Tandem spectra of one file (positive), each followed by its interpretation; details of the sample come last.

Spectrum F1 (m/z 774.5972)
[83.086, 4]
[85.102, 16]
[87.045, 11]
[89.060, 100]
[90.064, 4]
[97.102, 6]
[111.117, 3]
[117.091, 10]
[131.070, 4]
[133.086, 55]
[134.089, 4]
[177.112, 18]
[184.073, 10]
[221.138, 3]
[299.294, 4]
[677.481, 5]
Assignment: Fragments: 177.112 C8H17O4+, 133.086 C6H13O3+, 89.060 C4H9O2+. C39H84NO13+; most likely C39H80O13 as [M+NH4]+. No structure assigned. Class: Organooxygen compounds. Observed at 5.8 min.
Structure candidates for C39H80O13 [M+NH4]+, most likely first: CCCCCCCCCCCCCCCOCCOCCOCCOCCOCCOCCOCCOCCOCCOCCOCCOCCO, p=0.49; other, p=0.51

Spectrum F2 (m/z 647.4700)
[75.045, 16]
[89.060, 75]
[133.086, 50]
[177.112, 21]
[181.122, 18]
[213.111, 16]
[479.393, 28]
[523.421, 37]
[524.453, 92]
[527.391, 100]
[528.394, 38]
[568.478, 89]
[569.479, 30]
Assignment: C33H68NaO10+; most likely C33H68O10 as [M+Na]+. No structure assigned. Class: Organooxygen compounds. Another ion of the same compound would help confirm this. Observed at 5.8 min.

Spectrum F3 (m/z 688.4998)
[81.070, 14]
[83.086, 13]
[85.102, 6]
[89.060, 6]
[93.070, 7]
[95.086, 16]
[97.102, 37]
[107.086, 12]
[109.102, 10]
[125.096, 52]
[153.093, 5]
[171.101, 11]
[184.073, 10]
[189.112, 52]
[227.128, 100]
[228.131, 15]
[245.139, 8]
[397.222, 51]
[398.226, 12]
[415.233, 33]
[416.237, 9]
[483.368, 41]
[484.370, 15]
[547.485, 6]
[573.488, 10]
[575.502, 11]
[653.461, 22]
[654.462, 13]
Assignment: Fragment formulas: 483.368 C28H51O6+, 227.128 C12H19O4+, 189.112 C9H17O4+, 125.096 C8H13O+. Ion formula C37H70NO10+; adduct and structure open. Class: Glycerolipids. Observed at 6.0 min.

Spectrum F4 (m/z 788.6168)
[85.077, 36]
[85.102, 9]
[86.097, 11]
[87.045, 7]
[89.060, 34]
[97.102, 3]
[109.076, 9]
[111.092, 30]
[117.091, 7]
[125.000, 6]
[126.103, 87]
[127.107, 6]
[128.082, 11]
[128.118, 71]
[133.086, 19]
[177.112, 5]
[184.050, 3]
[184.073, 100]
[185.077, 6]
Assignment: PC 36:1, C44H86NO8P, [M+H]+; phosphatidylcholine by its class-specific fragments. Observed at 6.0 min.

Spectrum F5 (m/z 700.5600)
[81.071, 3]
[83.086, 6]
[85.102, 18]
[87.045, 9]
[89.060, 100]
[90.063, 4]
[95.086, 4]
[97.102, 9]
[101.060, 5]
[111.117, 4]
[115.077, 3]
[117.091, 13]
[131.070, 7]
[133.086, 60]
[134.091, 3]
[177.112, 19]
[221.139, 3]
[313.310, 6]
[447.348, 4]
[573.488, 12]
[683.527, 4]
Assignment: C36H78NO11+; most likely C36H74O11 as [M+NH4]+. No structure assigned. Class: Organooxygen compounds. Observed at 6.0 min.
Structure candidates for C36H74O11 [M+NH4]+, most likely first: CCCCCCCCCCCCCCCCOCCOCCOCCOCCOCCOCCOCCOCCOCCOCCO, p=0.50; other, p=0.50

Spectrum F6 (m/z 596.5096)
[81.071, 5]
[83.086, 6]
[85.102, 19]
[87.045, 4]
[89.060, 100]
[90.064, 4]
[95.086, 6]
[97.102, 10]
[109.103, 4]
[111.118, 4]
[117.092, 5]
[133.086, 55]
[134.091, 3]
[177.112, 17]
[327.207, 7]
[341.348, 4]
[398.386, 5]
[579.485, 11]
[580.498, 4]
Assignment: C32H70NO8+; most likely C32H66O8 as [M+NH4]+. No structure assigned. Class: Organooxygen compounds. Observed at 6.3 min.
Structure candidates for C32H66O8 [M+NH4]+, most likely first: CCCCCCCCCCCCCCCCCCOCCOCCOCCOCCOCCOCCOCCO, p=0.51; other, p=0.49

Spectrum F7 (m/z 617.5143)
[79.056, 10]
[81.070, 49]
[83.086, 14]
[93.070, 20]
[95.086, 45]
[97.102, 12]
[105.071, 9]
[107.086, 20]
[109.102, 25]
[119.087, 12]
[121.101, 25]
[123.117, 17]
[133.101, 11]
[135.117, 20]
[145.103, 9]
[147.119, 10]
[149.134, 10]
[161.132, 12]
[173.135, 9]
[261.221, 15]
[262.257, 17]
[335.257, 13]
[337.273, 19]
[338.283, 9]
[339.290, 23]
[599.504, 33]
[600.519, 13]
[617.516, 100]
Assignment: Tentative composition C39H69O5+. Observed at 6.4 min.

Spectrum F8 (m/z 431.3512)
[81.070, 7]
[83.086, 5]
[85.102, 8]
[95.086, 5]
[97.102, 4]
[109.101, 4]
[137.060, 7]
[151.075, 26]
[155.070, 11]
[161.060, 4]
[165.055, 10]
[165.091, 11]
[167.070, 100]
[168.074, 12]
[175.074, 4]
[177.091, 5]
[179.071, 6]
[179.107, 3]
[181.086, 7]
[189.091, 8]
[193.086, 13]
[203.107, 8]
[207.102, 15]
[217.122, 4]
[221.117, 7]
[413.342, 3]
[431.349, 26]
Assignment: Ion formula C28H47O3+; adduct and structure open. Observed at 6.7 min.

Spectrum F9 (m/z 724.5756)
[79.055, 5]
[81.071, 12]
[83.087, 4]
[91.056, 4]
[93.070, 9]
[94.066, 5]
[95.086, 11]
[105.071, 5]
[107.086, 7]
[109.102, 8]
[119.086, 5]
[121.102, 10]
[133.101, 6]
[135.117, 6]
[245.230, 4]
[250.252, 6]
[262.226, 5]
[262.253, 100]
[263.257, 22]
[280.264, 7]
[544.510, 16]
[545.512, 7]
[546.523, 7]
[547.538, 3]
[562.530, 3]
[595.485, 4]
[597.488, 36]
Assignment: Tentative composition C42H78NO8+. Another ion of the same compound would help confirm this. Observed at 6.8 min.

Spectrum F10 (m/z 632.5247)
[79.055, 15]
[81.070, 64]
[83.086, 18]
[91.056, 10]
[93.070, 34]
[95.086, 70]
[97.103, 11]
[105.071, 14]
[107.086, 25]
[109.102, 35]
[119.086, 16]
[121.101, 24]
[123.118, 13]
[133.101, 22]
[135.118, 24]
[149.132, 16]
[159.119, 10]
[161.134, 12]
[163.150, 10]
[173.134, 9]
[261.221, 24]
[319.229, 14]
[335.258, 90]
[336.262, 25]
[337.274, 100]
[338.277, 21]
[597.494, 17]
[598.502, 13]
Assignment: Tentative composition C39H70NO5+. Observed at 7.2 min.

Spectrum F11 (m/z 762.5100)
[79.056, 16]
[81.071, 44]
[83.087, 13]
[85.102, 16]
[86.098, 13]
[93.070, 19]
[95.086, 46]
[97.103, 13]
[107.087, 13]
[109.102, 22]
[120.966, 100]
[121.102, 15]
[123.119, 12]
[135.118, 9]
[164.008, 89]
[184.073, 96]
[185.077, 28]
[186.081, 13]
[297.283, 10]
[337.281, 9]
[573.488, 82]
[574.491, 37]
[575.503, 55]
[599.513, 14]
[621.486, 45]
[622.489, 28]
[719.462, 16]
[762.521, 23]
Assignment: Precursor ion composition C43H73NO8P+; no structure assigned. Observed at 7.2 min.

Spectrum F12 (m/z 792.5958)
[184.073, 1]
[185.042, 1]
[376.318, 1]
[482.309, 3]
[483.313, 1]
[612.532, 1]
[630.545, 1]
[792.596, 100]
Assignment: C44H83NNaO9+; most likely C44H83NO9 as [M+Na]+. No structure assigned. Class: Sphingolipids. Observed at 7.4 min.

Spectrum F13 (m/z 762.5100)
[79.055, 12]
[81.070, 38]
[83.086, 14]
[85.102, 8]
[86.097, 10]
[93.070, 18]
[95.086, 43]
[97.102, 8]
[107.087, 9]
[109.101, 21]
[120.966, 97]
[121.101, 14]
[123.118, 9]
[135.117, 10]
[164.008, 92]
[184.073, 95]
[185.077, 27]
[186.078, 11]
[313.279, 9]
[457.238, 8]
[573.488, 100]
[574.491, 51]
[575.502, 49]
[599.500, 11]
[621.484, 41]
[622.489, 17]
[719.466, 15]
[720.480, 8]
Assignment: Fragment formulas: 573.488 C37H65O4+, 184.073 C5H15NO4P+, 95.086 C7H11+, 81.070 C6H9+. Level 4: C43H73NO8P+. Observed at 7.7 min.

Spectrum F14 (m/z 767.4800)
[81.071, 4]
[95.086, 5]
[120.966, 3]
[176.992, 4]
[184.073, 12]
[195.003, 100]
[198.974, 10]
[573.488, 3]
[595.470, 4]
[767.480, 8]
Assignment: C40H73NaO10P+; most likely C40H73O10P as [M+Na]+. No structure assigned. Class: Glycerophospholipids. Observed at 7.8 min.

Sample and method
Organism: Zea mays
Instrument: Q-Exactive
Sample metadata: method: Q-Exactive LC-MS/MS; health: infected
Title: 3D-Maize I
Keywords: Maize, Metabolomics, LC-MS/MS
MassIVE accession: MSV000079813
